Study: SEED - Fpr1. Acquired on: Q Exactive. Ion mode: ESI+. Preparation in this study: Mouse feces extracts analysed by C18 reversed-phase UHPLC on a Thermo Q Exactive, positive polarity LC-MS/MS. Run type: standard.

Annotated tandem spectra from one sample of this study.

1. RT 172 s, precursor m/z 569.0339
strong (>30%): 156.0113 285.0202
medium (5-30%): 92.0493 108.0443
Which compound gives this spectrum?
Composition C20H19Cl2N8O4S2+; not identified further. Likely class: Benzene and substituted derivatives. (p = 1.00).
Assigned peaks: 92.0493: C6H6N+; 108.0443: C6H6NO+

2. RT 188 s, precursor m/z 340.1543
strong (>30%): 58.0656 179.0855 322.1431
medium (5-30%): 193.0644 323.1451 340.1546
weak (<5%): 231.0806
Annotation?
Composition C20H22NO4+; not identified further. (p = 0.97).
Assigned peaks: 58.0656: C3H8N+; 179.0855: C14H11+; 193.0644: C14H9O+; 231.0806: C17H11O+; 322.1431: C20H20NO3+ loss of H2O; 340.1546: precursor

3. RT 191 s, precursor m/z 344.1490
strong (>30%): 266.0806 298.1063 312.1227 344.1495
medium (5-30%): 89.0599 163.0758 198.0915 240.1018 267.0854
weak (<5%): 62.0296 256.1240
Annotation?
Ion C19H22NO5+, likely [M+H]+ of C19H21NO5; structure open. (p = 0.91).
Assigned peaks: 163.0758: C10H11O2+; 198.0915: C13H12NO+; 240.1018: C15H14NO2+; 266.0806: C16H12NO3+ loss of C3H10O2; 298.1063: C17H16NO4+ loss of C2H6O; 312.1227: C18H18NO4+ loss of CH4O; 344.1495: precursor

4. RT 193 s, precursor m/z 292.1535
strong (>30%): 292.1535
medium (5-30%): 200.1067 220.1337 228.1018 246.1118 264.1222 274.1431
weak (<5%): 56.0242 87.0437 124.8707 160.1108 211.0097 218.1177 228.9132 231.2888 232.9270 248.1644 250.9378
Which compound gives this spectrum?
Ion C16H22NO4+, likely [M+H]+ of C16H21NO4; structure open. (p = 0.93).
Assigned peaks: 87.0437: C4H7O2+; 200.1067: C13H14NO+ loss of C3H8O3; 218.1177: C13H16NO2+ loss of C3H6O2; 220.1337: C13H18NO2+ loss of C3H4O2; 228.1018: C14H14NO2+ loss of C2H8O2; 246.1118: C14H16NO3+ loss of C2H6O; 248.1644: C15H22NO2+ loss of CO2; 264.1222: C14H18NO4+ loss of C2H4; 274.1431: C16H20NO3+ loss of H2O; 292.1535: precursor

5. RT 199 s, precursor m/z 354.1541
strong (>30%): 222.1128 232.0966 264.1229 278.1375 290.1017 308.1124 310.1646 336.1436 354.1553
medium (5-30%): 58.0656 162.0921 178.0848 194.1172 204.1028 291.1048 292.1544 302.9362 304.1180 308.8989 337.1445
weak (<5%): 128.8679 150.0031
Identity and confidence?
Ion C17H24NO7+, likely [M+H]+ of C17H23NO7; structure open. (p = 0.85).
Assigned peaks: 58.0656: C3H8N+; 150.0031: C3H4NO6+; 162.0921: C10H12NO+; 194.1172: C11H16NO2+; 204.1028: C12H14NO2+; 222.1128: C12H16NO3+; 232.0966: C13H14NO3+; 264.1229: C14H18NO4+ loss of C3H6O3; 278.1375: C15H20NO4+ loss of C2H4O3; 290.1017: C15H16NO5+ loss of C2H8O2; 292.1544: C16H22NO4+ loss of CH2O3; 304.1180: C16H18NO5+ loss of CH6O2; 308.1124: C15H18NO6+ loss of C2H6O; 310.1646: C16H24NO5+ loss of CO2; 336.1436: C17H22NO6+ loss of H2O; 354.1553: precursor

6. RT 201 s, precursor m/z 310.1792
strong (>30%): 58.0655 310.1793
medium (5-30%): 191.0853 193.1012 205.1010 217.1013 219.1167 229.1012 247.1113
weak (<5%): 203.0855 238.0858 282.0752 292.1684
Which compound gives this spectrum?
Composition C20H24NO2+; not identified further. (p = 1.00).
Assigned peaks: 58.0655: C3H8N+; 191.0853: C15H11+; 193.1012: C15H13+; 205.1010: C16H13+; 217.1013: C17H13+ loss of C3H11NO2; 219.1167: C17H15+ loss of C3H9NO2; 229.1012: C18H13+ loss of C2H11NO2; 238.0858: C15H12NO2+ loss of C5H12; 247.1113: C18H15O+ loss of C2H9NO; 292.1684: C20H22NO+ loss of H2O; 310.1793: precursor

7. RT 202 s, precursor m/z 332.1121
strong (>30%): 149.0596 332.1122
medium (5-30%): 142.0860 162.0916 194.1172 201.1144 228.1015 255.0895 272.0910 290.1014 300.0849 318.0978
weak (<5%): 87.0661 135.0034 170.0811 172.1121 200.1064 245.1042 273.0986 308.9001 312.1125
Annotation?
Ion formula probably C17H18NO6+. (p = 0.74).
Assigned peaks: 142.0860: C7H12NO2+; 149.0596: C9H9O2+; 162.0916: C10H12NO+; 170.0811: C8H12NO3+; 172.1121: C12H14N+; 200.1064: C13H14NO+; 201.1144: C13H15NO+•; 228.1015: C14H14NO2+; 255.0895: C15H13NO3+•; 272.0910: C15H14NO4+ loss of C2H4O2; 290.1014: C15H16NO5+ loss of C2H2O; 300.0849: C16H14NO5+ loss of CH4O; 318.0978: C16H16NO6+ loss of CH2; 332.1122: precursor

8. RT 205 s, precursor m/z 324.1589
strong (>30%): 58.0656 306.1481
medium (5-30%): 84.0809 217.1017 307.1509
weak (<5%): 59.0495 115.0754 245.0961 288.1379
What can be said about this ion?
Ion C20H22NO3+, likely [M+H]+ of C20H21NO3; structure open. (p = 0.87).
Assigned peaks: 58.0656: C3H8N+; 59.0495: C3H7O+; 84.0809: C5H10N+; 115.0754: C6H11O2+; 217.1017: C17H13+; 245.0961: C18H13O+ loss of C2H9NO2; 288.1379: C20H18NO+ loss of 2 H2O; 306.1481: C20H20NO2+ loss of H2O

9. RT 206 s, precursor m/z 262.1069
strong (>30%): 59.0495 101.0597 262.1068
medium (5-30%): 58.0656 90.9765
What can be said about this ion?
Ion C14H16NO4+, likely [M+H]+ of C14H15NO4; structure open. Likely class: Indoles and derivatives. (p = 0.96).
Ranked candidates for C14H15NO4 [M+H]+: PB-22 N-pentanoic acid-3-carboxyindole metabolite, O=C(O)CCCCn1cc(C(=O)O)c2ccccc21 12%; COC(=O)CCCn1cc(C(=O)O)c2ccccc21 (in silico) 3%; not listed 85%
Assigned peaks: 58.0656: C3H8N+; 59.0495: C3H7O+; 101.0597: C5H9O2+; 262.1068: precursor

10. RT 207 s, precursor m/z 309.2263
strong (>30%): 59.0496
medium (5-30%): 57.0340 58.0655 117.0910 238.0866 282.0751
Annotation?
Ion C15H33O6+, likely [M+H]+ of C15H32O6; structure open. Likely class: Organooxygen compounds. (p = 0.98).
Ranked candidates for C15H32O6 [M+H]+: PPG (5), CC(O)COC(C)COC(C)COC(C)COC(C)CO 28%; CC(O)COCC(C)OC(C)COCC(C)OC(C)CO 8%; CC(O)COC(C)COCC(C)OCC(C)OCC(C)O 4%; OCCCOCCCOCCCOCCCOCCCO 3%; not listed 57%
Assigned peaks: 57.0340: C3H5O+; 59.0496: C3H7O+; 117.0910: C6H13O2+

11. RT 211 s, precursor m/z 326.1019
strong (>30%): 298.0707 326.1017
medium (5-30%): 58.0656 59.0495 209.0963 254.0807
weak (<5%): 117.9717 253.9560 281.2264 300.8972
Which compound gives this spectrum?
Ion formula probably C18H16NO5+. (p = 0.61).
Assigned peaks: 58.0656: C3H8N+; 59.0495: C3H7O+; 209.0963: C15H13O+; 254.0807: C15H12NO3+ loss of C3H4O2; 298.0707: C16H12NO5+ loss of C2H4; 326.1017: precursor

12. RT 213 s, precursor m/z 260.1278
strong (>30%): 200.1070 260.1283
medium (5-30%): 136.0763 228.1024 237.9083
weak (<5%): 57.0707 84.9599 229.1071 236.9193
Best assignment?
Composition C15H18NO3+; not identified further. (p = 1.00).
Assigned peaks: 57.0707: C4H9+; 136.0763: C8H10NO+; 200.1070: C13H14NO+ loss of C2H4O2; 228.1024: C14H14NO2+ loss of CH4O; 260.1283: precursor
